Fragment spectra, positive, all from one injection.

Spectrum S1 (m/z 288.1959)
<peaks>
54.8956 ... 0.068
118.0813 ... 0.086
130.0667 ... 0.199
145.0458 ... 0.081
159.0670 ... 0.865
159.0966 ... 0.070
160.0713 ... 0.218
168.0830 ... 0.068
170.0660 ... 0.071
171.0395 ... 0.071
171.0681 ... 0.086
172.0757 ... 0.472 C11H10NO+ loss of C7H16O
176.0675 ... 0.073
179.0603 ... 0.500
180.0649 ... 0.065
184.0758 ... 0.124
185.0091 ... 0.069
185.0837 ... 0.064
186.0909 ... 0.126 C12H12NO+ loss of C6H14O
187.0969 ... 0.090
207.0551 ... 0.249
210.0918 ... 0.070
219.0174 ... 0.094
225.0701 ... 0.172
225.1148 ... 0.074
228.1192 ... 0.066
228.1402 ... 0.065 C15H18NO+ loss of C3H8O
236.1906 ... 0.085
237.0326 ... 0.137
238.0456 ... 0.068
238.9205 ... 0.065
251.0161 ... 0.065
259.0377 ... 0.066
270.1846 ... 1.000 C18H24NO+ loss of H2O
271.1875 ... 0.214
273.0539 ... 0.125
</peaks>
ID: Composition C18H26NO2+; not identified further. (p = 0.98). RT = 287 s

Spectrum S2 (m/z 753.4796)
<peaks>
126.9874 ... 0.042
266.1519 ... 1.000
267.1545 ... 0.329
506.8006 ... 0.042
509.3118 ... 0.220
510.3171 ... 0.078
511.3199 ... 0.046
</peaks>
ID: No annotation. RT = 324 s

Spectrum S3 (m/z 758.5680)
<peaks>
118.9056 ... 0.056
146.9850 ... 0.081 C4H4O4P+
176.0371 ... 0.076
184.0731 ... 1.000 C5H15NO4P+
185.0732 ... 0.058
187.1484 ... 0.057 C14H19+
196.8989 ... 0.066
220.0817 ... 0.074
237.1415 ... 0.058
242.2966 ... 0.068
294.1286 ... 0.057
299.1270 ... 0.060
300.2902 ... 0.048 C18H38NO2+
321.3067 ... 0.053
358.9839 ... 0.048
362.1772 ... 0.073
448.2382 ... 0.054
463.3329 ... 0.079
465.8136 ... 0.049
475.4127 ... 0.070 C31H55O3+
493.1151 ... 0.073
523.3336 ... 0.061
525.2263 ... 0.138
525.2817 ... 0.048
526.2360 ... 0.147
553.2590 ... 0.121
554.2574 ... 0.092
589.3197 ... 0.076
597.2845 ... 0.067
631.9752 ... 0.051
698.2824 ... 0.054
719.0466 ... 0.054
723.3935 ... 0.189
723.9481 ... 0.063
724.4021 ... 0.193
758.5669 ... 0.049 precursor
</peaks>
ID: [M+H]+ of PC 34:2, C42H80NO8P. (p = 0.99). RT = 452 s

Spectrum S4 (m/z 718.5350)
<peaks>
95.0910 ... 0.132
97.1013 ... 0.091 C7H13+
104.1067 ... 0.095 C5H14NO+
109.1013 ... 0.105 C8H13+
120.9630 ... 0.116
121.0658 ... 0.100 C8H9O+
123.1141 ... 0.106
124.9970 ... 0.113
125.1308 ... 0.091
136.0756 ... 0.082 C8H10NO+
141.1257 ... 0.088
184.0722 ... 0.306 C5H15NO4P+
209.1191 ... 0.085 C12H17O3+
216.9701 ... 0.101
238.0241 ... 0.083
239.2401 ... 0.103
263.2361 ... 0.101 C18H31O+
265.2505 ... 0.163 C18H33O+
282.2878 ... 0.095
313.1745 ... 0.085
341.1960 ... 0.091
347.2147 ... 0.091
350.8094 ... 0.103
396.3201 ... 0.088
418.2663 ... 0.106
427.2949 ... 0.095 C24H44O4P+
454.2982 ... 0.090
458.2173 ... 0.109
507.4809 ... 0.132
574.5130 ... 0.083
575.5001 ... 0.175
575.5999 ... 0.083
576.4973 ... 0.168 C36H66NO4+ loss of C3H11O4P
577.5153 ... 1.000 C37H69O4+ loss of C2H8NO4P
578.5177 ... 0.456
605.5627 ... 0.085
</peaks>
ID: Composition C39H77NO8P+; not identified further. Likely class: Glycerophospholipids. (p = 0.94). RT = 457 s

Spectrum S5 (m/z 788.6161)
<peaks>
46.0461 ... 0.060
87.0440 ... 0.069 C4H7O2+
93.8883 ... 0.042
140.0627 ... 0.051
164.0056 ... 0.046
164.9285 ... 0.043
184.0732 ... 1.000 C5H15NO4P+
185.0752 ... 0.180
186.0380 ... 0.048
186.0732 ... 0.047
276.8402 ... 0.041
304.8268 ... 0.043
324.1566 ... 0.055 C13H27NO6P+
371.2140 ... 0.066
379.1736 ... 0.041
397.1277 ... 0.060
447.8387 ... 0.069
504.2930 ... 0.052
515.6996 ... 0.047
529.3766 ... 0.042
542.3389 ... 0.047
551.4082 ... 0.043 C29H60O7P+
602.6506 ... 0.043
605.5497 ... 0.056 C39H73O4+ loss of C5H14NO4P
645.5740 ... 0.060
672.4308 ... 0.057
687.6656 ... 0.053
689.6545 ... 0.060
691.6539 ... 0.049
718.2318 ... 0.053
726.5718 ... 0.045
729.2694 ... 0.048
747.4907 ... 0.045
757.4615 ... 0.051
785.5587 ... 0.046
788.6060 ... 0.117
</peaks>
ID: Level 3: PC 36:1 | C44H86NO8P | [M+H]+. RT = 465 s

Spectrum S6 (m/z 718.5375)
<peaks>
85.0974 ... 0.073
95.0824 ... 0.151
97.0990 ... 0.070
107.0828 ... 0.090
109.0976 ... 0.096
111.1170 ... 0.099 C8H15+
123.1143 ... 0.175
139.1442 ... 0.087
151.1497 ... 0.085
155.1769 ... 0.089
175.1454 ... 0.076
179.9687 ... 0.095 C3H3NO6P+
184.0742 ... 0.301
239.2277 ... 0.091
240.2390 ... 0.074
265.2479 ... 0.106
266.2536 ... 0.068
282.2811 ... 0.107 C18H36NO+
308.2983 ... 0.128
309.2979 ... 0.081
313.2777 ... 0.102
321.1963 ... 0.074
339.2889 ... 0.124 C21H39O3+
379.1531 ... 0.083
395.1217 ... 0.070
425.9192 ... 0.069
431.3599 ... 0.069
464.3048 ... 0.082
545.3101 ... 0.078
574.4888 ... 0.077
575.5025 ... 0.299 C37H67O4+ loss of C2H10NO4P
576.5094 ... 0.151 C33H71NO4P+ loss of C6H6O4
577.5200 ... 1.000 C37H69O4+ loss of C2H8NO4P
578.5203 ... 0.566
579.5343 ... 0.085 C37H71O4+ loss of C2H6NO4P
580.5189 ... 0.073
</peaks>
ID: Composition C39H77NO8P+; not identified further. Likely class: Glycerophospholipids. (p = 1.00). RT = 489 s

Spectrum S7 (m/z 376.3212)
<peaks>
62.0537 ... 0.082
84.0772 ... 0.062
90.9150 ... 0.070
91.0523 ... 0.107
93.0684 ... 0.093
96.0736 ... 0.076
103.0526 ... 0.082
111.1149 ... 0.094
121.0639 ... 1.000 C8H9O+
121.1072 ... 0.062
122.0717 ... 0.057
123.1260 ... 0.082
133.0846 ... 0.068
135.1172 ... 0.063 C10H15+
137.1257 ... 0.090
139.0927 ... 0.080
139.1138 ... 0.080
146.9875 ... 0.054
152.0333 ... 0.060
157.0123 ... 0.082
160.0733 ... 0.071
163.1462 ... 0.073
172.9948 ... 0.096
175.9908 ... 0.070
179.9687 ... 0.145
247.2311 ... 0.108
249.2522 ... 0.059
251.1009 ... 0.108
256.2689 ... 0.088
264.2581 ... 0.096
269.9674 ... 0.056
283.2737 ... 0.082
319.1440 ... 0.054
319.2577 ... 0.077
</peaks>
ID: Composition C24H42NO2+; not identified further. (p = 0.96). RT = 515 s

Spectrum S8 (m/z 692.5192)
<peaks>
95.1057 ... 0.111
98.1107 ... 0.115
109.0999 ... 0.109 C8H13+
123.1150 ... 0.093
125.1285 ... 0.115
133.0961 ... 0.120
133.1121 ... 0.144
137.1350 ... 0.091
155.1918 ... 0.093
179.0605 ... 0.099
180.9862 ... 0.088
185.8888 ... 0.102
222.2339 ... 0.135
233.1090 ... 0.115
245.1268 ... 0.111
247.2509 ... 0.111
265.2685 ... 0.099
282.2731 ... 0.150
283.2837 ... 0.106
286.1751 ... 0.117
308.1885 ... 0.095
333.2527 ... 0.115 C18H38O3P+
334.2078 ... 0.102
338.2318 ... 0.120 C19H32NO4+
379.2824 ... 0.104 C23H39O4+
393.2629 ... 0.095
401.2859 ... 0.095
534.9388 ... 0.111
549.4906 ... 0.420 C35H65O4+ loss of C2H10NO4P
550.4802 ... 0.141 C34H64NO4+ loss of C3H11O4P
551.0533 ... 0.093
551.5051 ... 1.000 C35H67O4+ loss of C2H8NO4P
552.5032 ... 0.389
553.5106 ... 0.095
577.5017 ... 0.093
649.0345 ... 0.089
</peaks>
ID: Fragments are those of a phosphatidylethanolamine. Mass fits PE 32:0, C37H74NO8P, as [M+H]+. RT = 517 s

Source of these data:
Organism listed for the study: Homo sapiens
Instrument: maXis
Preparation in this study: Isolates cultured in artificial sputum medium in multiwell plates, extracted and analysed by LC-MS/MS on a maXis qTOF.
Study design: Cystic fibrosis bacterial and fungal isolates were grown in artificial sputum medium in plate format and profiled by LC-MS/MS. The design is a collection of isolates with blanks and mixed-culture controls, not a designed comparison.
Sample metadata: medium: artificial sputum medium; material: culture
Project: CF Strains ASM Media
Repository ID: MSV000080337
